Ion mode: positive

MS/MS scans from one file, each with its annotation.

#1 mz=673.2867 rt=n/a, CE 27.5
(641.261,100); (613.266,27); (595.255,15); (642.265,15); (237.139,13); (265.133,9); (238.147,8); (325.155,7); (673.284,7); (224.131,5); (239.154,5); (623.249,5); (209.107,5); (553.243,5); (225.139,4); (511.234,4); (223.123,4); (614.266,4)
Ion C36H41N4O9+, likely [M+H]+ of C36H40N4O9; structure open. Class: Tetrapyrroles and derivatives. (p = 0.94).
Peak assignments: 673.284: C36H41N4O9+ precursor; 641.261: C35H37N4O8+ loss of CH4O; 613.266: C34H37N4O7+ loss of C2H4O2; 595.255: C34H35N4O6+ loss of C2H6O3; 325.155: C19H21N2O3+; 239.154: C16H19N2+; 237.139: C16H17N2+; 225.139: C15H17N2+; 223.123: C15H15N2+; 209.107: C14H13N2+

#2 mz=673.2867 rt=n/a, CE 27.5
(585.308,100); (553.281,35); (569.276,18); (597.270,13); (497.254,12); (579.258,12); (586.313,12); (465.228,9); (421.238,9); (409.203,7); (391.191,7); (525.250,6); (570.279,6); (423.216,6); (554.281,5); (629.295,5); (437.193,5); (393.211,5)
Unassigned.

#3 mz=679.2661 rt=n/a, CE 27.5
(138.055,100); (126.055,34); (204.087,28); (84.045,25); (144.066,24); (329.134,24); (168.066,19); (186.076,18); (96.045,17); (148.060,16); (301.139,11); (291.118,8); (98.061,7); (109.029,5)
[M+H]+ of (NAG)(anNAM)-Ae (C27H42N4O16); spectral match. CC(=O)NC1C(OC2C3COC(O3)C(NC(C)=O)C2OC(C)C(=O)NC(C)C(=O)NC(CCC(=O)O)C(=O)O)OC(CO)C(O)C1O. (Organic acids and derivatives / Carboxylic acids and derivatives).
Peak assignments: 301.139: C13H21N2O6+; 291.118: C11H19N2O7+; 204.087: C8H14NO5+ HexNAc oxonium; 186.076: C8H12NO4+; 168.066: C8H10NO3+; 148.060: C5H10NO4+; 144.066: C6H10NO3+; 138.055: C7H8NO2+; 126.055: C6H8NO2+; 98.061: C5H8NO+; 96.045: C5H6NO+; 84.045: C4H6NO+

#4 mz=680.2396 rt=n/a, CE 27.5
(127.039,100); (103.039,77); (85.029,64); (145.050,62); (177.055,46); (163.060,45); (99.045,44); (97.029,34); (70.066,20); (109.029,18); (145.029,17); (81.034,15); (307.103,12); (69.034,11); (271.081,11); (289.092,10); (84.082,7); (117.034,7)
The ion is C28H42NO18+. (p = 1.00).
Peak assignments: 307.103: C12H19O9+; 289.092: C12H17O8+; 271.081: C12H15O7+; 177.055: C10H9O3+; 163.060: C6H11O5+; 145.050: C6H9O4+; 145.029: C9H5O2+; 127.039: C6H7O3+; 117.034: C8H5O+; 109.029: C6H5O2+; 103.039: C4H7O3+; 99.045: C5H7O2+; 97.029: C5H5O2+; 85.029: C4H5O2+; 81.034: C5H5O+; 69.034: C4H5O+

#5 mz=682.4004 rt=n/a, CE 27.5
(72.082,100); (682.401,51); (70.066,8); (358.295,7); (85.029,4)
No confident match or formula.

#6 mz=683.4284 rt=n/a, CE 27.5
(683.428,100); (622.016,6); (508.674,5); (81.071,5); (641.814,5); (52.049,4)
Unknown.

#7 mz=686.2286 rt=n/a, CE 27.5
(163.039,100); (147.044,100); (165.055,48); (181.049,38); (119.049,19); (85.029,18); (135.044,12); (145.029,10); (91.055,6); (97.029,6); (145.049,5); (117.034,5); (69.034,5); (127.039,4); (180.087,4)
Ion C30H40NO17+, likely [M+NH4]+ of C30H36O17; structure open. (p = 0.99).
Peak assignments: 181.049: C9H9O4+; 180.087: C6H14NO5+; 165.055: C9H9O3+; 163.039: C9H7O3+; 147.044: C9H7O2+; 145.049: C6H9O4+; 145.029: C9H5O2+; 135.044: C8H7O2+; 127.039: C6H7O3+; 119.049: C8H7O+; 117.034: C8H5O+; 97.029: C5H5O2+; 91.055: C7H7+; 85.029: C4H5O2+; 69.034: C4H5O+

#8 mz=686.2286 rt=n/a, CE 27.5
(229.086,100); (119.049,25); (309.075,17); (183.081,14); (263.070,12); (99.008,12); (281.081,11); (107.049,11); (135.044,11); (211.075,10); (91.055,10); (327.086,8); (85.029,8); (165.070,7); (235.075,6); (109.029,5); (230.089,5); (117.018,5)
Ion C30H40NO17+, likely [M+NH4]+ of C30H36O17; structure open. Class: Stilbenes. (p = 0.99).
Peak assignments: 327.086: C18H15O6+; 309.075: C18H13O5+; 281.081: C17H13O4+; 263.070: C17H11O3+; 235.075: C16H11O2+; 229.086: C14H13O3+; 211.075: C14H11O2+; 183.081: C13H11O+; 165.070: C13H9+; 135.044: C8H7O2+; 119.049: C8H7O+; 117.018: C4H5O4+; 109.029: C6H5O2+; 107.049: C7H7O+; 99.008: C4H3O3+; 91.055: C7H7+; 85.029: C4H5O2+

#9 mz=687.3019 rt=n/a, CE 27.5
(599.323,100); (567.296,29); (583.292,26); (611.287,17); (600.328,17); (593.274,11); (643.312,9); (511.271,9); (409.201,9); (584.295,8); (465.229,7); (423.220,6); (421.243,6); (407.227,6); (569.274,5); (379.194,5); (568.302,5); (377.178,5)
No confident match or formula.

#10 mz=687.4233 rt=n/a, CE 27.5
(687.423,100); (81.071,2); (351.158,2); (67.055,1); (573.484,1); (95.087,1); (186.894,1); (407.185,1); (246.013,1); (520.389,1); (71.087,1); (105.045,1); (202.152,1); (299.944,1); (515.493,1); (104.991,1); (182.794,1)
Unknown.

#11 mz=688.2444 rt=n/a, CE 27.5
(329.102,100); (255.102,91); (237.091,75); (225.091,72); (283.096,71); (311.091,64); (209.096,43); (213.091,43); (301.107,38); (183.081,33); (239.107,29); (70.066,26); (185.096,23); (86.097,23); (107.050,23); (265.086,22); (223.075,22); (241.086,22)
The ion is C30H42NO17+. (p = 0.98).
Peak assignments: 329.102: C18H17O6+; 311.091: C18H15O5+; 301.107: C17H17O5+; 283.096: C17H15O4+; 265.086: C17H13O3+; 255.102: C16H15O3+; 241.086: C15H13O3+; 239.107: C16H15O2+; 237.091: C16H13O2+; 225.091: C15H13O2+; 223.075: C15H11O2+; 213.091: C14H13O2+; 209.096: C15H13O+; 185.096: C13H13O+; 183.081: C13H11O+; 107.050: C7H7O+

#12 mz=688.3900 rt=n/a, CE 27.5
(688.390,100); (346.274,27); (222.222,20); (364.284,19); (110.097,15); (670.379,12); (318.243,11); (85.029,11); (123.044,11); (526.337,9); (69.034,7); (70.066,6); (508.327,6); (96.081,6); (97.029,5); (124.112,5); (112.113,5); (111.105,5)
Formula only (level 4): ion C34H58NO13+; adduct uncertain.
Peak assignments: 688.390: C34H58NO13+ precursor; 526.337: C28H48NO8+; 508.327: C28H46NO7+; 364.284: C22H38NO3+; 346.274: C22H36NO2+; 318.243: C20H32NO2+; 222.222: C15H28N+; 124.112: C8H14N+; 123.044: C7H7O2+; 112.113: C7H14N+; 110.097: C7H12N+; 97.029: C5H5O2+; 96.081: C6H10N+; 85.029: C4H5O2+; 70.066: C4H8N+; 69.034: C4H5O+

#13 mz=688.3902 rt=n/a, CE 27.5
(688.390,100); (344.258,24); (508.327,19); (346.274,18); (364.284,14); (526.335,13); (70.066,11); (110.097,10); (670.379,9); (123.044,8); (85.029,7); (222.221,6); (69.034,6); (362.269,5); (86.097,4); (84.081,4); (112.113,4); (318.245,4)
Level 4: C38H51FN7O2P | [M+H]+.

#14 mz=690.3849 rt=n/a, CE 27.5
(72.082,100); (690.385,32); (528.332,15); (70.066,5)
No confident match or formula.

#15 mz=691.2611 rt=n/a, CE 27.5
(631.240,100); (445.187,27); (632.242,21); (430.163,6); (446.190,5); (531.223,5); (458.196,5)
Unknown.

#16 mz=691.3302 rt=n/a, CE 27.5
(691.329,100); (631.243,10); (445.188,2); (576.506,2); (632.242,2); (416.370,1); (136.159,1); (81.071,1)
Not annotated.

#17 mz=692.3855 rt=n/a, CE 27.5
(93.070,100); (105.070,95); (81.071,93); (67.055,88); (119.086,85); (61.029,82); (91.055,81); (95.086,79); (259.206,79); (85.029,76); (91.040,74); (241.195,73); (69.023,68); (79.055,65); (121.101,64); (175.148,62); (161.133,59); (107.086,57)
Ion C33H58NO14+, likely [M+NH4]+ of C33H54O14; structure open. (p = 0.92).
Peak assignments: 259.206: C18H27O+; 241.195: C18H25+; 175.148: C13H19+; 161.133: C12H17+; 121.101: C9H13+; 119.086: C9H11+; 107.086: C8H11+; 105.070: C8H9+; 95.086: C7H11+; 93.070: C7H9+; 91.055: C7H7+; 91.040: C3H7O3+; 85.029: C4H5O2+; 81.071: C6H9+; 79.055: C6H7+; 67.055: C5H7+; 61.029: C2H5O2+

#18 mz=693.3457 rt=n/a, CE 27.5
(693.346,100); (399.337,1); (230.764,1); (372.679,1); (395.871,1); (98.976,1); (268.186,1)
Unassigned.

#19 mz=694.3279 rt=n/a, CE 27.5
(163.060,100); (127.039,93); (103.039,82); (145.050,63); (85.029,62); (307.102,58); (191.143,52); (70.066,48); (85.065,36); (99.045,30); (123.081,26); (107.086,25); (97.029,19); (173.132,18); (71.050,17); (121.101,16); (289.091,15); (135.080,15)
The ion is C31H52NO16+. (p = 1.00).
Peak assignments: 307.102: C12H19O9+; 191.143: C13H19O+; 173.132: C13H17+; 163.060: C6H11O5+; 145.050: C6H9O4+; 135.080: C9H11O+; 127.039: C6H7O3+; 123.081: C8H11O+; 121.101: C9H13+; 107.086: C8H11+; 103.039: C4H7O3+; 99.045: C5H7O2+; 97.029: C5H5O2+; 85.065: C5H9O+; 85.029: C4H5O2+; 71.050: C4H7O+

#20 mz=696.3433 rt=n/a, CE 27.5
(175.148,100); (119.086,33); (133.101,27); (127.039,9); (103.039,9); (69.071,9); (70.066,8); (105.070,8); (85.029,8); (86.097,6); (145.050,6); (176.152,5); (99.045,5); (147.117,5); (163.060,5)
Ion C31H54NO16+, likely [M+NH4]+ of C31H50O16; structure open. (p = 0.98).
Peak assignments: 175.148: C13H19+; 163.060: C6H11O5+; 147.117: C11H15+; 145.050: C6H9O4+; 133.101: C10H13+; 127.039: C6H7O3+; 119.086: C9H11+; 105.070: C8H9+; 103.039: C4H7O3+; 99.045: C5H7O2+; 85.029: C4H5O2+; 69.071: C5H9+

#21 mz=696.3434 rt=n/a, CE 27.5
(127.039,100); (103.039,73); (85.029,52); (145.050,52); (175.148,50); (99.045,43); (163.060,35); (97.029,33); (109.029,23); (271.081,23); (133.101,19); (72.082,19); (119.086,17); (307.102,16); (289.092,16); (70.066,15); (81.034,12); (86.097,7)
Ion C31H54NO16+, likely [M+NH4]+ of C31H50O16; structure open. (p = 0.97).
Peak assignments: 289.092: C12H17O8+; 271.081: C12H15O7+; 175.148: C13H19+; 163.060: C6H11O5+; 145.050: C6H9O4+; 133.101: C10H13+; 127.039: C6H7O3+; 119.086: C9H11+; 109.029: C6H5O2+; 103.039: C4H7O3+; 99.045: C5H7O2+; 97.029: C5H5O2+; 85.029: C4H5O2+; 81.034: C5H5O+

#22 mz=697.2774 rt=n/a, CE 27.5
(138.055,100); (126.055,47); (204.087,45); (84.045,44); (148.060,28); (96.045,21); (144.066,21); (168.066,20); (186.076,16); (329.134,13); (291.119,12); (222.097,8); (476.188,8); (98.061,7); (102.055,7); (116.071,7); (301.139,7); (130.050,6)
Ion C27H45N4O17+, likely [M+H]+ of C27H44N4O17; structure open. (p = 0.91).
Possible structures for C27H44N4O17 [M+H]+ (probability): (NAG)(NAM)-Ae, CC(=O)NC1C(OC2C(CO)OC(O)C(NC(C)=O)C2OC(C)C(=O)NC(C)C(=O)NC(CCC(=O)O)C(=O)O)OC(CO)C(O)C1O (0.49); something else (0.51)
Peak assignments: 476.188: C19H30N3O11+; 329.134: C14H21N2O7+; 291.119: C11H19N2O7+; 222.097: C8H16NO6+; 204.087: C8H14NO5+; 186.076: C8H12NO4+; 168.066: C8H10NO3+; 148.060: C5H10NO4+; 144.066: C6H10NO3+; 138.055: C7H8NO2+; 130.050: C5H8NO3+; 126.055: C6H8NO2+; 116.071: C5H10NO2+; 102.055: C4H8NO2+; 98.061: C5H8NO+; 96.045: C5H6NO+; 84.045: C4H6NO+

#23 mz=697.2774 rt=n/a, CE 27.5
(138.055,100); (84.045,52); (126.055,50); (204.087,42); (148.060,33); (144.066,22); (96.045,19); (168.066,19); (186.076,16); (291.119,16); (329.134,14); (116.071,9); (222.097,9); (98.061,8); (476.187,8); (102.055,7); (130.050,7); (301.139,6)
Ion C27H45N4O17+, likely [M+H]+ of C27H44N4O17; structure open. (p = 0.91).
Possible structures for C27H44N4O17 [M+H]+ (probability): (NAG)(NAM)-Ae, CC(=O)NC1C(OC2C(CO)OC(O)C(NC(C)=O)C2OC(C)C(=O)NC(C)C(=O)NC(CCC(=O)O)C(=O)O)OC(CO)C(O)C1O (0.49); something else (0.51)
Peak assignments: 476.187: C19H30N3O11+; 329.134: C14H21N2O7+; 301.139: C13H21N2O6+; 291.119: C11H19N2O7+; 222.097: C8H16NO6+; 204.087: C8H14NO5+; 186.076: C8H12NO4+; 168.066: C8H10NO3+; 148.060: C5H10NO4+; 144.066: C6H10NO3+; 138.055: C7H8NO2+; 130.050: C5H8NO3+; 126.055: C6H8NO2+; 116.071: C5H10NO2+; 102.055: C4H8NO2+; 98.061: C5H8NO+; 96.045: C5H6NO+; 84.045: C4H6NO+

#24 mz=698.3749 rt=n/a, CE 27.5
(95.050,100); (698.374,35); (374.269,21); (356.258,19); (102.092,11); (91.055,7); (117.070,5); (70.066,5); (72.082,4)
The ion is C35H56NO13+. (p = 0.91).
Peak assignments: 698.374: C35H56NO13+ precursor; 374.269: C23H36NO3+; 356.258: C23H34NO2+; 117.070: C9H9+; 95.050: C6H7O+; 91.055: C7H7+

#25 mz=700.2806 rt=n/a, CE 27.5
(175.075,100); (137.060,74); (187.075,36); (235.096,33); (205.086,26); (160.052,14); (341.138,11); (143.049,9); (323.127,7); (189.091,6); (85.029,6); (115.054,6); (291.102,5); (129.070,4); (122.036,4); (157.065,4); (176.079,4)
C32H42O16, seen as [M+NH4]+. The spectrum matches Pinoresinol diglucoside, COc1cc(C2OCC3C(c4ccc(OC5OC(CO)C(O)C(O)C5O)c(OC)c4)OCC23)ccc1OC1OC(CO)C(O)C(O)C1O (MSI level 2). A positional isomer or stereoisomer could give the same spectrum. Belongs to Lignans, neolignans and related compounds / Lignan glycosides.
Peak assignments: 341.138: C20H21O5+; 291.102: C19H15O3+; 235.096: C13H15O4+; 205.086: C12H13O3+; 189.091: C12H13O2+; 187.075: C12H11O2+; 175.075: C11H11O2+; 160.052: C10H8O2+•; 157.065: C11H9O+; 143.049: C10H7O+; 137.060: C8H9O2+; 129.070: C10H9+; 85.029: C4H5O2+

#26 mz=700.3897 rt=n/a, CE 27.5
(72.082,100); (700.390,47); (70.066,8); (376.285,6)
No confident match or formula.

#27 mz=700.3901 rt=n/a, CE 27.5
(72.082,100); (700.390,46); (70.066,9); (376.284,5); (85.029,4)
No confident match or formula.

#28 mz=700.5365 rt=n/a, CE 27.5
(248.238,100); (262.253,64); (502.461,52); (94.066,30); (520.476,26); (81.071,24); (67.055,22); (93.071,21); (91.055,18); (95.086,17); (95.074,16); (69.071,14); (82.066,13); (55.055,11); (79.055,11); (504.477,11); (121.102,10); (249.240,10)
Lipid HexCer 33:2;O3 (C39H73NO9, [M+H]+); chains and positions are not fixed. (p = 0.90).
Peak assignments: 504.477: C33H62NO2+; 502.461: C33H60NO2+; 262.253: C18H32N+; 248.238: C17H30N+; 121.102: C9H13+; 95.086: C7H11+; 94.066: C6H8N+; 93.071: C7H9+; 91.055: C7H7+; 82.066: C5H8N+; 81.071: C6H9+; 79.055: C6H7+; 69.071: C5H9+; 67.055: C5H7+; 55.055: C4H7+

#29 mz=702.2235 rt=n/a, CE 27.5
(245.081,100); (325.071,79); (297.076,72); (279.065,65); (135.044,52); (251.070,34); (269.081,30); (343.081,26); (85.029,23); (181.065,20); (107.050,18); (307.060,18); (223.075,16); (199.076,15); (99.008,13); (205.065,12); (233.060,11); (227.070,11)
Ion C30H40NO18+, likely [M+NH4]+ of C30H36O18; structure open. (p = 0.98).
Peak assignments: 343.081: C18H15O7+; 325.071: C18H13O6+; 307.060: C18H11O5+; 297.076: C17H13O5+; 279.065: C17H11O4+; 269.081: C16H13O4+; 251.070: C16H11O3+; 245.081: C14H13O4+; 233.060: C16H9O2+; 227.070: C14H11O3+; 223.075: C15H11O2+; 205.065: C15H9O+; 199.076: C13H11O2+; 181.065: C13H9O+; 135.044: C8H7O2+; 107.050: C7H7O+; 99.008: C4H3O3+; 85.029: C4H5O2+
